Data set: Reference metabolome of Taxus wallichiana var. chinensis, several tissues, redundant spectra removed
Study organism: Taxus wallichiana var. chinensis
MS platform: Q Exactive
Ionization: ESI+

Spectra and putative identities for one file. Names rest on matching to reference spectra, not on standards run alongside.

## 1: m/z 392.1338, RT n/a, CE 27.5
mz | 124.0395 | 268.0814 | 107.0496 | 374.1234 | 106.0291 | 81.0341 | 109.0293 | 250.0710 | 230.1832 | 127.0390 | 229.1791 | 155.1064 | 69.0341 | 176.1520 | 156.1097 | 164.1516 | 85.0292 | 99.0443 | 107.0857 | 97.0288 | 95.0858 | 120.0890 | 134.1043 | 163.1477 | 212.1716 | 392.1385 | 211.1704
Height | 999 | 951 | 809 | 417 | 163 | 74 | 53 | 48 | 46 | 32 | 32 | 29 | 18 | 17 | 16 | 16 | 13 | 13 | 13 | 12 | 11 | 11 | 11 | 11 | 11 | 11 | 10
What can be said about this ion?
Ion C19H22NO8+, likely [M+H]+ of C19H21NO8; structure open. Class: Organooxygen compounds. Estimated probability 0.98.
Fragment ions: 81.0341 C5H5O+; 106.0291 C6H4NO+; 107.0496 C7H7O+; 109.0293 C6H5O2+; 124.0395 C6H6NO2+; 250.0710 C12H12NO5+; 268.0814 C12H14NO6+; 374.1234 C19H20NO7+ loss of H2O; 392.1385 precursor
Chance of each structure for C19H21NO8 [M+H]+: O=C(OCC1OC(Oc2ccccc2CO)C(O)C(O)C1O)c1cccnc1 (in silico) 18%; not listed 82%

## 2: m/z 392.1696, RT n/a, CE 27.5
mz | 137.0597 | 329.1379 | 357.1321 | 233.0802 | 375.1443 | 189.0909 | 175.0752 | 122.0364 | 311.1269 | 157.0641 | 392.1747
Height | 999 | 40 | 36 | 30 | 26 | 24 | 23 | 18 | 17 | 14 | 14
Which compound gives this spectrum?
Level 3: C20H22O7 | [M+NH4]+ | Nortrachelogenin or isomer | COc1cc(CC2COC(=O)C2(O)Cc2ccc(O)c(OC)c2)ccc1O.
Fragment ions: 137.0597 C8H9O2+; 157.0641 C11H9O+; 175.0752 C11H11O2+; 189.0909 C12H13O2+; 233.0802 C13H13O4+; 329.1379 C19H21O5+ loss of CH5NO2; 392.1747 precursor

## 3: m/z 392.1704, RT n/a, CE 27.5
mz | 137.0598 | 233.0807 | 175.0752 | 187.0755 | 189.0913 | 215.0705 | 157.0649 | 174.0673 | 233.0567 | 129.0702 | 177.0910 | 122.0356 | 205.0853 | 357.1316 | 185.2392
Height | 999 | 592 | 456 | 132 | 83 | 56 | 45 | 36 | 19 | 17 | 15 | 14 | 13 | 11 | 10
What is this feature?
Level 3: C20H22O7 | [M+NH4]+ | Nortrachelogenin or isomer | COc1cc(CC2COC(=O)C2(O)Cc2ccc(O)c(OC)c2)ccc1O.
Fragment ions: 129.0702 C10H9+; 137.0598 C8H9O2+; 157.0649 C11H9O+; 175.0752 C11H11O2+; 187.0755 C12H11O2+; 189.0913 C12H13O2+; 233.0807 C13H13O4+

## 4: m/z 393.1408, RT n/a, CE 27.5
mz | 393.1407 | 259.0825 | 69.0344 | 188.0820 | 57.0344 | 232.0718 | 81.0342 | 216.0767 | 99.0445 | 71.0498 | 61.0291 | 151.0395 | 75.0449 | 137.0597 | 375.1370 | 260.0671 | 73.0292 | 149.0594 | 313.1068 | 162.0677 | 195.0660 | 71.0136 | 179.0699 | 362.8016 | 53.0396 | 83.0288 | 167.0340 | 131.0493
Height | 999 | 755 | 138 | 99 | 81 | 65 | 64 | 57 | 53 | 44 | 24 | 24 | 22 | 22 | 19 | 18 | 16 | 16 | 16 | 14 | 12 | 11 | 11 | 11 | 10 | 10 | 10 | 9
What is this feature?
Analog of Riboflavin (Cc1cc2nc3c(=O)[nH]c(=O)nc-3n(CC(O)C(O)C(O)CO)c2cc1C); mass difference +15.9949, +O. Ion C17H21N4O7+, neutral C17H20N4O7. The link is tentative.
Fragment ions: 53.0396 C4H5+; 57.0344 C3H5O+; 61.0291 C2H5O2+; 69.0344 C4H5O+; 71.0136 C3H3O2+; 71.0498 C4H7O+; 73.0292 C3H5O2+; 75.0449 C3H7O2+; 81.0342 C5H5O+; 99.0445 C5H7O2+; 188.0820 C10H10N3O+; 216.0767 C11H10N3O2+; 232.0718 C11H10N3O3+; 259.0825 C12H11N4O3+; 260.0671 C12H10N3O4+; 393.1407 precursor

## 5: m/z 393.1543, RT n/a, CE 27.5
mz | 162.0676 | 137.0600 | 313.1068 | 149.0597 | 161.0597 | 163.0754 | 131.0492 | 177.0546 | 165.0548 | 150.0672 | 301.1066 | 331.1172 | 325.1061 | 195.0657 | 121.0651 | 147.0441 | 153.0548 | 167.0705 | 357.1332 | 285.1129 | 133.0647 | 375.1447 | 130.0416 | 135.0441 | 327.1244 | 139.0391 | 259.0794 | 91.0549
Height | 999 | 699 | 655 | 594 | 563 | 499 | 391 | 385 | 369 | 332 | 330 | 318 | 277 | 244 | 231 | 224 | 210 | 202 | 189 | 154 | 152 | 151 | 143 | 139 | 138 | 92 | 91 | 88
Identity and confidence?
Ion C20H25O8+, likely [M+H]+ of C20H24O8; structure open. Estimated probability 0.91.
Fragment ions: 91.0549 C7H7+; 121.0651 C8H9O+; 130.0416 C9H6O+•; 131.0492 C9H7O+; 133.0647 C9H9O+; 135.0441 C8H7O2+; 137.0600 C8H9O2+; 139.0391 C7H7O3+; 147.0441 C9H7O2+; 149.0597 C9H9O2+; 150.0672 C9H10O2+•; 153.0548 C8H9O3+; 161.0597 C10H9O2+; 162.0676 C10H10O2+•; 163.0754 C10H11O2+; 165.0548 C9H9O3+; 167.0705 C9H11O3+; 177.0546 C10H9O3+; 195.0657 C10H11O4+; 285.1129 C17H17O4+; 301.1066 C17H17O5+ loss of C3H8O3; 313.1068 C18H17O5+ loss of C2H8O3; 331.1172 C18H19O6+ loss of C2H6O2; 357.1332 C20H21O6+ loss of 2 H2O; 375.1447 C20H23O7+ loss of H2O
Chance of each structure: COc1cc(C2Oc3c(OC)cc(C(O)C(O)CO)cc3C2CO)ccc1O as [M+H]+ 5%; COc1cc(C(O)C(CO)Oc2ccc(C(O)C(O)CO)cc2OC)ccc1O as [M+H-H2O]+ 3%; COc1cc(C(O)C(O)CO)ccc1Oc1cc(C=CCO)cc(OC)c1O as [M+H]+ 3%; not listed 89%
